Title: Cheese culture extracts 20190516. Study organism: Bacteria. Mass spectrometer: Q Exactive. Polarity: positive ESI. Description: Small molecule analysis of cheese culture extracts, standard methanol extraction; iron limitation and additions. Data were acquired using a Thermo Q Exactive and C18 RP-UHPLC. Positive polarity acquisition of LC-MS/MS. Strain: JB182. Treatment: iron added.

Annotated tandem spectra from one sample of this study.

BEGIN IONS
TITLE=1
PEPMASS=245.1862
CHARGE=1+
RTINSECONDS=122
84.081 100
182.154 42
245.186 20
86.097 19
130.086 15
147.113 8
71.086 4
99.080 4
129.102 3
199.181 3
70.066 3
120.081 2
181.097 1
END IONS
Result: C12H25N2O3+; most likely C12H24N2O3 as [M+H]+. No structure assigned. Likely class: Carboxylic acids and derivatives.
Possible structures for C12H24N2O3 [M+H]+ (probability): 0.19 2-amino-6-(hexanoylamino)hexanoic acid, CCCCCC(=O)NCCCCC(N)C(=O)O; 0.14 6-amino-2-(hexanoylamino)hexanoic acid, CCCCCC(=O)NC(CCCCN)C(=O)O; 0.67 not listed
Fragment ions: 245.186 C12H25N2O3+ precursor; 182.154 C11H20NO+ loss of CH5NO2; 147.113 C6H15N2O2+ loss of C6H10O; 130.086 C6H12NO2+; 86.097 C5H12N+; 84.081 C5H10N+; 71.086 C5H11+

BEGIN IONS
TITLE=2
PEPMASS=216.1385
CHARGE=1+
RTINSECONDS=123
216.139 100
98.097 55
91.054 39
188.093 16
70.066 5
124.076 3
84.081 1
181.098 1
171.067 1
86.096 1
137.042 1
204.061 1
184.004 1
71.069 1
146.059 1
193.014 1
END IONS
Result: Composition C14H18NO+; not identified further.
Fragment ions: 216.139 C14H18NO+ precursor; 124.076 C7H10NO+ loss of C7H8; 98.097 C6H12N+; 91.054 C7H7+; 70.066 C4H8N+

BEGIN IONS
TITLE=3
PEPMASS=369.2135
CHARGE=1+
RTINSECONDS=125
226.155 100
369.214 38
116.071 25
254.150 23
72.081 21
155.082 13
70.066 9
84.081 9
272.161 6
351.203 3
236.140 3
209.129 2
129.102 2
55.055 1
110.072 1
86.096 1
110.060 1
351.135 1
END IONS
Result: Best ion formula, uncertain: C17H29N4O5+.
Fragment ions: 369.214 C17H29N4O5+ precursor; 272.161 C12H22N3O4+ loss of C5H7NO; 254.150 C12H20N3O3+; 226.155 C11H20N3O2+; 155.082 C7H11N2O2+; 116.071 C5H10NO2+; 84.081 C5H10N+; 72.081 C4H10N+; 70.066 C4H8N+

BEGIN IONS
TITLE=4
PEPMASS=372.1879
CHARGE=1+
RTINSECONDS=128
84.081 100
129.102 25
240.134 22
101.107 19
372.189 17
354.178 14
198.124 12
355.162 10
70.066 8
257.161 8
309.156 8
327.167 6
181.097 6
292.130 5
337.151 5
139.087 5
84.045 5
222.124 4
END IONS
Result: Composition C15H26N5O6+; not identified further.
Fragment ions: 372.189 C15H26N5O6+ precursor; 355.162 C15H23N4O6+ loss of NH3; 354.178 C15H24N5O5+ loss of H2O; 337.151 C15H21N4O5+ loss of H2O + NH3; 327.167 C14H23N4O5+ loss of CH3NO; 309.156 C14H21N4O4+ loss of CH5NO2; 292.130 C14H18N3O4+ loss of CH8N2O2; 257.161 C11H21N4O3+; 240.134 C11H18N3O3+; 222.124 C11H16N3O2+; 198.124 C9H16N3O2+; 181.097 C9H13N2O2+; 139.087 C7H11N2O+; 129.102 C6H13N2O+; 101.107 C5H13N2+; 84.081 C5H10N+; 84.045 C4H6NO+; 70.066 C4H8N+

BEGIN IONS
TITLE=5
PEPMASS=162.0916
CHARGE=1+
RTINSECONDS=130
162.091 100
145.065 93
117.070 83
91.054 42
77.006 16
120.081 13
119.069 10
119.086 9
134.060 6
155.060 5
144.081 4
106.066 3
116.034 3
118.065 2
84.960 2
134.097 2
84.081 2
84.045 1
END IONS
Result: C10H12NO+; most likely C10H11NO as [M+H]+. No structure assigned.
Possible structures for C10H11NO [M+H]+ (probability): 0.05 4-phenylpyrrolidin-2-one, O=C1CC(c2ccccc2)CN1; 0.04 4-phenylbut-3-enamide, NC(=O)CC=Cc1ccccc1; 0.03 5-phenylpyrrolidin-2-one, O=C1CCC(c2ccccc2)N1; 0.03 3-(2-methylphenyl)prop-2-enamide, Cc1ccccc1C=CC(N)=O; 0.85 not listed
Fragment ions: 162.091 C10H12NO+ precursor; 145.065 C10H9O+ loss of NH3; 134.060 C8H8NO+ loss of C2H4; 120.081 C8H10N+ loss of C2H2O; 119.086 C9H11+ loss of HNCO; 117.070 C9H9+ loss of CH3NO; 91.054 C7H7+ loss of C3H5NO
